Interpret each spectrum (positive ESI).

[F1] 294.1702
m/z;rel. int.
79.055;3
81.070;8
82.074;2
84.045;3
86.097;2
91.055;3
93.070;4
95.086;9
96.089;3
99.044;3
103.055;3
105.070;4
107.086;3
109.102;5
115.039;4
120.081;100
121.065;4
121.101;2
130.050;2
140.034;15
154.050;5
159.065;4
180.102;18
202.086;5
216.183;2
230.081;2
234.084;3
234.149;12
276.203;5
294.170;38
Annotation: The ion is C16H24NO4+. (p = 0.98). Elutes at 10.4 min.
Annotated peaks: 81.070 C6H9+; 93.070 C7H9+; 95.086 C7H11+; 109.102 C8H13+; 115.039 C5H7O3+; 120.081 C8H10N+; 121.065 C8H9O+; 140.034 C6H6NO3+; 154.050 C7H8NO3+; 159.065 C7H11O4+; 180.102 C10H14NO2+; 234.149 C14H20NO2+; 294.170 C16H24NO4+ precursor

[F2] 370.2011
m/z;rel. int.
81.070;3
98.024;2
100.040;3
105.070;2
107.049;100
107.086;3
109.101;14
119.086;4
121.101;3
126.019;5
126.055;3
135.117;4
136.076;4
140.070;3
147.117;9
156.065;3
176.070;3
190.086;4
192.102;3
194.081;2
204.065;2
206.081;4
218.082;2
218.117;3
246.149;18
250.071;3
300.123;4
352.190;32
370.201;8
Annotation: The ion is C22H28NO4+. Likely class: Phenols. (p = 1.00). Elutes at 10.4 min.
Annotated peaks: 107.049 C7H7O+; 109.101 C8H13+; 126.019 C5H4NO3+; 135.117 C10H15+; 136.076 C8H10NO+; 147.117 C11H15+; 246.149 C15H20NO2+; 352.190 C22H26NO3+; 370.201 C22H28NO4+ precursor

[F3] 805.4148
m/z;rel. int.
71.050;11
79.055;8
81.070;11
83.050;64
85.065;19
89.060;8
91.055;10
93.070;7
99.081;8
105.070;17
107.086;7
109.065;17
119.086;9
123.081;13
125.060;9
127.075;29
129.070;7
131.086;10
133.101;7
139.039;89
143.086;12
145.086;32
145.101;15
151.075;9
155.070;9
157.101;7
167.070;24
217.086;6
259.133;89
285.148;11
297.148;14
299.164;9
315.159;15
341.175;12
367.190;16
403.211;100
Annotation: The ion is C46H61O12+. (p = 0.98). Elutes at 10.5 min.
Annotated peaks: 71.050 C4H7O+; 79.055 C6H7+; 81.070 C6H9+; 83.050 C5H7O+; 85.065 C5H9O+; 91.055 C7H7+; 93.070 C7H9+; 99.081 C6H11O+; 105.070 C8H9+; 107.086 C8H11+; 109.065 C7H9O+; 119.086 C9H11+; 123.081 C8H11O+; 125.060 C7H9O2+; 127.075 C7H11O2+; 129.070 C10H9+; 131.086 C10H11+; 133.101 C10H13+; 139.039 C7H7O3+; 143.086 C11H11+; 145.086 C7H13O3+; 145.101 C11H13+; 151.075 C9H11O2+; 155.070 C8H11O3+; 157.101 C12H13+; 167.070 C9H11O3+; 217.086 C13H13O3+; 259.133 C16H19O3+; 285.148 C18H21O3+; 297.148 C19H21O3+; 299.164 C19H23O3+; 315.159 C19H23O4+; 341.175 C21H25O4+; 367.190 C23H27O4+; 403.211 C23H31O6+

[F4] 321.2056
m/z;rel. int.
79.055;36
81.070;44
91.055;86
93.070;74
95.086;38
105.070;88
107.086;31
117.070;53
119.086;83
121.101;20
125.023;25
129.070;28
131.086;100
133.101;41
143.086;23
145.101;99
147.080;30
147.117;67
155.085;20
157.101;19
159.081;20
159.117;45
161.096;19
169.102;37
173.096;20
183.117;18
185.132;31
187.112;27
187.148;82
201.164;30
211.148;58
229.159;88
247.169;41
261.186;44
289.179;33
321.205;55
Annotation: C19H29O4+; most likely C19H28O4 as [M+H]+. No structure assigned. (p = 0.78). Elutes at 10.5 min.
Annotated peaks: 79.055 C6H7+; 81.070 C6H9+; 91.055 C7H7+; 93.070 C7H9+; 95.086 C7H11+; 105.070 C8H9+; 107.086 C8H11+; 117.070 C9H9+; 119.086 C9H11+; 121.101 C9H13+; 125.023 C6H5O3+; 129.070 C10H9+; 131.086 C10H11+; 133.101 C10H13+; 143.086 C11H11+; 145.101 C11H13+; 147.080 C10H11O+; 147.117 C11H15+; 155.085 C12H11+; 157.101 C12H13+; 159.081 C11H11O+; 159.117 C12H15+; 161.096 C11H13O+; 169.102 C13H13+; 173.096 C12H13O+; 185.132 C14H17+; 187.112 C13H15O+; 187.148 C14H19+; 201.164 C15H21+; 211.148 C16H19+; 229.159 C16H21O+; 247.169 C16H23O2+; 261.186 C17H25O2+; 289.179 C18H25O3+; 321.205 C19H29O4+ precursor

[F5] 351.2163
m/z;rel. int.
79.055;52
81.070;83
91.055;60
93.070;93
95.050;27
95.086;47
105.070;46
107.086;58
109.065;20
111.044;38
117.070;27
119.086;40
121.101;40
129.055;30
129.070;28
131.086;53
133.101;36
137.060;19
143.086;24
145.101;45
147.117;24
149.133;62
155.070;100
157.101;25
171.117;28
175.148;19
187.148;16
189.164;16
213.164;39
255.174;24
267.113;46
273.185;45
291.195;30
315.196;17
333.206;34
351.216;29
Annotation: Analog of Oxandrolone (CC12COC(=O)CC1CCC1C2CCC2(C)C1CCC2(C)O); mass difference +43.9898, +CO2. Formula C20H30O5, [M+H]+. The formula is firmer than the structure. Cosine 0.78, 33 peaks. Elutes at 10.6 min.
Annotated peaks: 79.055 C6H7+; 81.070 C6H9+; 91.055 C7H7+; 93.070 C7H9+; 95.086 C7H11+; 105.070 C8H9+; 107.086 C8H11+; 111.044 C6H7O2+; 117.070 C9H9+; 119.086 C9H11+; 121.101 C9H13+; 131.086 C10H11+; 133.101 C10H13+; 137.060 C8H9O2+; 143.086 C11H11+; 145.101 C11H13+; 147.117 C11H15+; 149.133 C11H17+; 155.070 C8H11O3+; 157.101 C12H13+; 171.117 C13H15+; 175.148 C13H19+; 187.148 C14H19+; 189.164 C14H21+; 213.164 C16H21+; 273.185 C18H25O2+; 315.196 C20H27O3+; 333.206 C20H29O4+; 351.216 C20H31O5+ precursor

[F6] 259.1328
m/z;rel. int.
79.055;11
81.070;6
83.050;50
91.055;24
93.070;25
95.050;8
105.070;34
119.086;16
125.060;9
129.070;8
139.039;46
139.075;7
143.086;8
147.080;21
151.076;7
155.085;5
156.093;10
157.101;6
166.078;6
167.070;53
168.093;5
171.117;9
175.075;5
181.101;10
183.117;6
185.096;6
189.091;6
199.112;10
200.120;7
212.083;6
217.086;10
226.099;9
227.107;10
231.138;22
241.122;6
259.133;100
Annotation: The ion is C16H19O3+. (p = 1.00). Elutes at 10.6 min.
Annotated peaks: 79.055 C6H7+; 81.070 C6H9+; 83.050 C5H7O+; 91.055 C7H7+; 93.070 C7H9+; 95.050 C6H7O+; 105.070 C8H9+; 119.086 C9H11+; 125.060 C7H9O2+; 129.070 C10H9+; 139.039 C7H7O3+; 139.075 C8H11O2+; 143.086 C11H11+; 147.080 C10H11O+; 151.076 C9H11O2+; 155.085 C12H11+; 156.093 C12H12+•; 157.101 C12H13+; 166.078 C13H10+•; 167.070 C9H11O3+; 168.093 C13H12+•; 171.117 C13H15+; 175.075 C11H11O2+; 181.101 C14H13+; 183.117 C14H15+; 185.096 C13H13O+; 189.091 C12H13O2+; 199.112 C14H15O+; 200.120 C14H16O+•; 212.083 C14H12O2+•; 217.086 C13H13O3+; 226.099 C15H14O2+•; 227.107 C15H15O2+; 231.138 C15H19O2+; 241.122 C16H17O2+; 259.133 C16H19O3+ precursor

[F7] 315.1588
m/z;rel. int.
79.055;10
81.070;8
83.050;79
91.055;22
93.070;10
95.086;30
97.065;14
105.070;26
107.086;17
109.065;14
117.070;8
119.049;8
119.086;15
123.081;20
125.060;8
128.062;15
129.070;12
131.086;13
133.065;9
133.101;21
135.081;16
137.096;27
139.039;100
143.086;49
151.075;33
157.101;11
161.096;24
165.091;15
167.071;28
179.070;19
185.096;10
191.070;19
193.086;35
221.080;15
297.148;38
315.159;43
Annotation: The ion is C19H23O4+. (p = 0.99). Elutes at 10.6 min.
Annotated peaks: 79.055 C6H7+; 81.070 C6H9+; 83.050 C5H7O+; 91.055 C7H7+; 93.070 C7H9+; 95.086 C7H11+; 97.065 C6H9O+; 105.070 C8H9+; 107.086 C8H11+; 109.065 C7H9O+; 117.070 C9H9+; 119.049 C8H7O+; 119.086 C9H11+; 123.081 C8H11O+; 125.060 C7H9O2+; 128.062 C10H8+•; 129.070 C10H9+; 131.086 C10H11+; 133.065 C9H9O+; 133.101 C10H13+; 135.081 C9H11O+; 137.096 C9H13O+; 139.039 C7H7O3+; 143.086 C11H11+; 151.075 C9H11O2+; 157.101 C12H13+; 161.096 C11H13O+; 165.091 C10H13O2+; 167.071 C9H11O3+; 179.070 C10H11O3+; 185.096 C13H13O+; 191.070 C11H11O3+; 193.086 C11H13O3+; 221.080 C12H13O4+; 297.148 C19H21O3+; 315.159 C19H23O4+ precursor

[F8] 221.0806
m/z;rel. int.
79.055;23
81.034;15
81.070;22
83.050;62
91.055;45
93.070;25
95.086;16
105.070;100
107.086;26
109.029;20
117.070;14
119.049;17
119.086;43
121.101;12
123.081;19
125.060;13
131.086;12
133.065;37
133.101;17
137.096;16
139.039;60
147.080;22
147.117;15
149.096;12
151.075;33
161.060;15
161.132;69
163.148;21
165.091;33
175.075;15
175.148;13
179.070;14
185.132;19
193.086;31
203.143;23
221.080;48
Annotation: The ion is C12H13O4+. (p = 0.99). Elutes at 10.7 min.
Annotated peaks: 79.055 C6H7+; 81.034 C5H5O+; 81.070 C6H9+; 83.050 C5H7O+; 91.055 C7H7+; 93.070 C7H9+; 105.070 C8H9+; 107.086 C8H11+; 109.029 C6H5O2+; 117.070 C9H9+; 119.049 C8H7O+; 119.086 C9H11+; 121.101 C9H13+; 123.081 C8H11O+; 125.060 C7H9O2+; 131.086 C10H11+; 133.065 C9H9O+; 133.101 C10H13+; 137.096 C9H13O+; 139.039 C7H7O3+; 147.080 C10H11O+; 149.096 C10H13O+; 151.075 C9H11O2+; 161.060 C10H9O2+; 165.091 C10H13O2+; 175.075 C11H11O2+; 179.070 C10H11O3+; 193.086 C11H13O3+; 221.080 C12H13O4+ precursor

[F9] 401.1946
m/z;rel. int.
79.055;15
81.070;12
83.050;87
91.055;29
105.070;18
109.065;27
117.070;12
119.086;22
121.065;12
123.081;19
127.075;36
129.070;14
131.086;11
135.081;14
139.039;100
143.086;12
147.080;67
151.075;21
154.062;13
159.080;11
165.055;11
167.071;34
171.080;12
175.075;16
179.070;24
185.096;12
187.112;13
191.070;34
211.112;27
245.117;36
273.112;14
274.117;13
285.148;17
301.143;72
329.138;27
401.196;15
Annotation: C23H29O6+; most likely C23H28O6 as [M+H]+. No structure assigned. (p = 0.97). Elutes at 10.7 min.
Annotated peaks: 79.055 C6H7+; 81.070 C6H9+; 83.050 C5H7O+; 91.055 C7H7+; 105.070 C8H9+; 109.065 C7H9O+; 117.070 C9H9+; 119.086 C9H11+; 121.065 C8H9O+; 123.081 C8H11O+; 127.075 C7H11O2+; 129.070 C10H9+; 131.086 C10H11+; 135.081 C9H11O+; 139.039 C7H7O3+; 143.086 C11H11+; 147.080 C10H11O+; 151.075 C9H11O2+; 154.062 C8H10O3+•; 159.080 C11H11O+; 165.055 C9H9O3+; 167.071 C9H11O3+; 171.080 C12H11O+; 175.075 C11H11O2+; 179.070 C10H11O3+; 185.096 C13H13O+; 187.112 C13H15O+; 191.070 C11H11O3+; 211.112 C15H15O+; 245.117 C15H17O3+; 273.112 C16H17O4+; 285.148 C18H21O3+; 301.143 C18H21O4+; 329.138 C19H21O5+; 401.196 C23H29O6+ precursor

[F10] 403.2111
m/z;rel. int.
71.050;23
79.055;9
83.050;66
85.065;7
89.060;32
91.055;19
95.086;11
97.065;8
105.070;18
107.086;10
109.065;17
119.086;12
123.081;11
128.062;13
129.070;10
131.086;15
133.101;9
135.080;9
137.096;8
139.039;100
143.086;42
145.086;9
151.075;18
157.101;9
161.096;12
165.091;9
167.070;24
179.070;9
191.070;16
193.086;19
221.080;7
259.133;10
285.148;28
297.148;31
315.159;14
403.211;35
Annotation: C23H30O6, seen as [M+H]+. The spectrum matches Citreoviridin, c1(C)c(OC)cc(=O)oc1C=CC=CC=CC(C)=CC1(C)OC(C)C(C)(O)C1O (MSI level 2). Alternative with the same formula: Citreoviridin 1b (COc1cc(C=CC=CC=CC(C)=CC2(C)OC(C)C(C)(O)C2O)oc(=O)c1C). (Organoheterocyclic compounds / Pyrans). Elutes at 10.7 min.
Annotated peaks: 71.050 C4H7O+; 79.055 C6H7+; 83.050 C5H7O+; 85.065 C5H9O+; 91.055 C7H7+; 95.086 C7H11+; 97.065 C6H9O+; 105.070 C8H9+; 107.086 C8H11+; 109.065 C7H9O+; 119.086 C9H11+; 123.081 C8H11O+; 128.062 C10H8+•; 129.070 C10H9+; 131.086 C10H11+; 133.101 C10H13+; 135.080 C9H11O+; 137.096 C9H13O+; 139.039 C7H7O3+; 143.086 C11H11+; 145.086 C7H13O3+; 151.075 C9H11O2+; 157.101 C12H13+; 161.096 C11H13O+; 165.091 C10H13O2+; 167.070 C9H11O3+; 191.070 C11H11O3+; 193.086 C11H13O3+; 259.133 C16H19O3+; 285.148 C18H21O3+; 297.148 C19H21O3+; 315.159 C19H23O4+; 403.211 C23H31O6+ precursor

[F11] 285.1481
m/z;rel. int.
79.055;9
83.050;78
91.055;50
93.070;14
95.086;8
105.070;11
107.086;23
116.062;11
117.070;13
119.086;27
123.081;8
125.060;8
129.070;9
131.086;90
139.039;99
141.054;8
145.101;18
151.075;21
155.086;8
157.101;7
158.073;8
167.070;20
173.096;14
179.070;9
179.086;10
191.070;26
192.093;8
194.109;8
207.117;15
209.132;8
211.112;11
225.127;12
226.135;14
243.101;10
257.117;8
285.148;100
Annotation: The ion is C18H21O3+. May be an in-source fragment. (p = 1.00) May be an in-source fragment of F9. Elutes at 10.7 min.
Annotated peaks: 79.055 C6H7+; 83.050 C5H7O+; 91.055 C7H7+; 93.070 C7H9+; 95.086 C7H11+; 105.070 C8H9+; 107.086 C8H11+; 116.062 C9H8+•; 117.070 C9H9+; 119.086 C9H11+; 123.081 C8H11O+; 125.060 C7H9O2+; 129.070 C10H9+; 131.086 C10H11+; 139.039 C7H7O3+; 141.054 C7H9O3+; 145.101 C11H13+; 151.075 C9H11O2+; 155.086 C12H11+; 157.101 C12H13+; 167.070 C9H11O3+; 173.096 C12H13O+; 179.070 C10H11O3+; 179.086 C14H11+; 191.070 C11H11O3+; 207.117 C16H15+; 209.132 C16H17+; 211.112 C15H15O+; 225.127 C16H17O+; 226.135 C16H18O+•; 243.101 C15H15O3+; 257.117 C16H17O3+; 285.148 C18H21O3+ precursor

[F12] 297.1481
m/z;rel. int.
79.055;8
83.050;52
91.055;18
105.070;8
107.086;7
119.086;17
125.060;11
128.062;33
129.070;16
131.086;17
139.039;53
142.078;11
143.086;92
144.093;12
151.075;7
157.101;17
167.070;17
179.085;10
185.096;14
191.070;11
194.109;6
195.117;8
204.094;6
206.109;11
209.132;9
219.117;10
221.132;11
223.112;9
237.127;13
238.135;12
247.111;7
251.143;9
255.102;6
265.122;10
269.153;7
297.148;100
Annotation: The ion is C19H21O3+. (p = 0.98) Possibly an in-source product of F10. Elutes at 10.7 min.
Annotated peaks: 79.055 C6H7+; 83.050 C5H7O+; 91.055 C7H7+; 105.070 C8H9+; 107.086 C8H11+; 119.086 C9H11+; 125.060 C7H9O2+; 128.062 C10H8+•; 129.070 C10H9+; 131.086 C10H11+; 139.039 C7H7O3+; 142.078 C11H10+•; 143.086 C11H11+; 144.093 C11H12+•; 151.075 C9H11O2+; 157.101 C12H13+; 167.070 C9H11O3+; 179.085 C14H11+; 185.096 C13H13O+; 191.070 C11H11O3+; 195.117 C15H15+; 206.109 C16H14+•; 209.132 C16H17+; 219.117 C17H15+; 221.132 C17H17+; 223.112 C16H15O+; 237.127 C17H17O+; 238.135 C17H18O+•; 247.111 C18H15O+; 251.143 C18H19O+; 255.102 C16H15O3+; 265.122 C18H17O2+; 269.153 C18H21O2+; 297.148 C19H21O3+ precursor

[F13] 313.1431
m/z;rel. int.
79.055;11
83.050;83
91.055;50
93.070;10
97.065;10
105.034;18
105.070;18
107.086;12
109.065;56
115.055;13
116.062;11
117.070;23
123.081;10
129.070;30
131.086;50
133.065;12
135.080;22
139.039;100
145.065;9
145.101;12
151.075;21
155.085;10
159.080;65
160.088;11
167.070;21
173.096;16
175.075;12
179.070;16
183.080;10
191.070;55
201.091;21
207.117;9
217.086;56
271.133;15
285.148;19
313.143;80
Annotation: The ion is C19H21O4+. Likely class: Pyrans. (p = 1.00). Elutes at 10.7 min.
Annotated peaks: 79.055 C6H7+; 83.050 C5H7O+; 91.055 C7H7+; 93.070 C7H9+; 97.065 C6H9O+; 105.034 C7H5O+; 105.070 C8H9+; 107.086 C8H11+; 109.065 C7H9O+; 115.055 C9H7+; 116.062 C9H8+•; 117.070 C9H9+; 123.081 C8H11O+; 129.070 C10H9+; 131.086 C10H11+; 133.065 C9H9O+; 135.080 C9H11O+; 139.039 C7H7O3+; 145.065 C10H9O+; 145.101 C11H13+; 151.075 C9H11O2+; 155.085 C12H11+; 159.080 C11H11O+; 160.088 C11H12O+•; 167.070 C9H11O3+; 173.096 C12H13O+; 175.075 C11H11O2+; 179.070 C10H11O3+; 183.080 C13H11O+; 191.070 C11H11O3+; 201.091 C13H13O2+; 207.117 C16H15+; 217.086 C13H13O3+; 271.133 C17H19O3+; 285.148 C18H21O3+; 313.143 C19H21O4+ precursor

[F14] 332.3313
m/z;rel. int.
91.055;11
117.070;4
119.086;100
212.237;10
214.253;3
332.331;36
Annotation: The ion is C23H42N+. Likely class: Benzene and substituted derivatives. (p = 1.00). Elutes at 10.7 min.
Annotated peaks: 91.055 C7H7+; 117.070 C9H9+; 119.086 C9H11+; 212.237 C14H30N+; 332.331 C23H42N+ precursor

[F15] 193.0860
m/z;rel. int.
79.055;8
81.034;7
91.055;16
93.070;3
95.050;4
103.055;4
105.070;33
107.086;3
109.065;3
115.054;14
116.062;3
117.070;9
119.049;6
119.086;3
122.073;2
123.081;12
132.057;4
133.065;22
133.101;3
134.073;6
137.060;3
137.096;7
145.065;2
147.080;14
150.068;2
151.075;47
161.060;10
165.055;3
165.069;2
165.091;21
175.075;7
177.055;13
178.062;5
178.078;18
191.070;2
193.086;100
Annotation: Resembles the [M+H-H2O]+ spectrum of 7,8-dihydroxy-3,5,7-trimethyl-8H-isochromen-6-one (CC1=CC2=C(C)C(=O)C(C)(O)C(O)C2=CO1, m/z 205.0859); the precursor differs by -C. Ion formula C11H13O3+. The scaffold is a hypothesis. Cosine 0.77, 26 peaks. Possibly an in-source product of F10. Elutes at 10.7 min.
Annotated peaks: 79.055 C6H7+; 91.055 C7H7+; 93.070 C7H9+; 95.050 C6H7O+; 103.055 C8H7+; 105.070 C8H9+; 107.086 C8H11+; 109.065 C7H9O+; 115.054 C9H7+; 117.070 C9H9+; 119.049 C8H7O+; 119.086 C9H11+; 123.081 C8H11O+; 133.065 C9H9O+; 134.073 C9H10O+•; 137.060 C8H9O2+; 137.096 C9H13O+; 145.065 C10H9O+; 147.080 C10H11O+; 151.075 C9H11O2+; 161.060 C10H9O2+; 165.091 C10H13O2+; 175.075 C11H11O2+; 193.086 C11H13O3+ precursor

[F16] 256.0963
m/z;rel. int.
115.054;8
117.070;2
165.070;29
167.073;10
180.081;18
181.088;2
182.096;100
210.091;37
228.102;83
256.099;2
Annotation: C15H14NO3+; most likely C15H13NO3 as [M+H]+. No structure assigned. (p = 0.80). Elutes at 10.7 min.
Annotated peaks: 115.054 C9H7+; 165.070 C13H9+; 180.081 C13H10N+; 182.096 C13H12N+; 210.091 C14H12NO+; 228.102 C14H14NO2+; 256.099 C15H14NO3+ precursor
Ranked candidates for C15H13NO3 [M+H]+: 0.31 O=Cc1ccc2n1C(Cc1ccccc1)C(=O)OC2; 0.69 other

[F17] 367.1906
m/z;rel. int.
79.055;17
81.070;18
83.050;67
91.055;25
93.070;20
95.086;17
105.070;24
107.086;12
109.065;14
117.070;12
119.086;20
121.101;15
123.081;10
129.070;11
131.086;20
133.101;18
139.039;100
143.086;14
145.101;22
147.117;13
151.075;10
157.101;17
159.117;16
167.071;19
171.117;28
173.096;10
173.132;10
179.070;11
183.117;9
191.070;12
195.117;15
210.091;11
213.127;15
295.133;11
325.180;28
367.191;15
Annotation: Tentative composition C23H27O4+. (p = 0.81). Elutes at 10.7 min.
Annotated peaks: 79.055 C6H7+; 81.070 C6H9+; 83.050 C5H7O+; 91.055 C7H7+; 93.070 C7H9+; 95.086 C7H11+; 105.070 C8H9+; 107.086 C8H11+; 109.065 C7H9O+; 117.070 C9H9+; 119.086 C9H11+; 121.101 C9H13+; 123.081 C8H11O+; 129.070 C10H9+; 131.086 C10H11+; 133.101 C10H13+; 139.039 C7H7O3+; 143.086 C11H11+; 145.101 C11H13+; 147.117 C11H15+; 151.075 C9H11O2+; 157.101 C12H13+; 159.117 C12H15+; 167.071 C9H11O3+; 171.117 C13H15+; 173.096 C12H13O+; 173.132 C13H17+; 179.070 C10H11O3+; 183.117 C14H15+; 191.070 C11H11O3+; 195.117 C15H15+; 213.127 C15H17O+; 295.133 C19H19O3+; 325.180 C21H25O3+; 367.191 C23H27O4+ precursor

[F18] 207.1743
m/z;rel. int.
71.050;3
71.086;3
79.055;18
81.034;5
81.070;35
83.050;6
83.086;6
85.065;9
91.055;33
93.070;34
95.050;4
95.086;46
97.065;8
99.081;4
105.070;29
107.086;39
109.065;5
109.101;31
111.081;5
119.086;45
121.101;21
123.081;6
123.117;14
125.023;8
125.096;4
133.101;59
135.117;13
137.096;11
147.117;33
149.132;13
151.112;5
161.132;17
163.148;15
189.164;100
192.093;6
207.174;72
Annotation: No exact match. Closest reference: b-Caryophyllene oxide, C=C1CCC2OC2(C)CCC2C1CC2(C)C ([M+H]+ 221.1900), shifted by -14.0157 (-CH2). So [M+H]+ of C14H22O. Suggests one CH2 fewer (demethylated form or lower homolog). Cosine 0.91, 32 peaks. Elutes at 10.8 min.
Annotated peaks: 71.050 C4H7O+; 79.055 C6H7+; 81.070 C6H9+; 83.050 C5H7O+; 83.086 C6H11+; 85.065 C5H9O+; 91.055 C7H7+; 93.070 C7H9+; 95.050 C6H7O+; 95.086 C7H11+; 97.065 C6H9O+; 105.070 C8H9+; 107.086 C8H11+; 109.065 C7H9O+; 109.101 C8H13+; 111.081 C7H11O+; 119.086 C9H11+; 121.101 C9H13+; 123.081 C8H11O+; 123.117 C9H15+; 125.096 C8H13O+; 133.101 C10H13+; 135.117 C10H15+; 137.096 C9H13O+; 147.117 C11H15+; 149.132 C11H17+; 151.112 C10H15O+; 161.132 C12H17+; 163.148 C12H19+; 189.164 C14H21+; 207.174 C14H23O+ precursor

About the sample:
Species named by the depositors: Streptomyces
MS platform: Q Exactive
Extract: methanol
Genotype: wild type
Dataset: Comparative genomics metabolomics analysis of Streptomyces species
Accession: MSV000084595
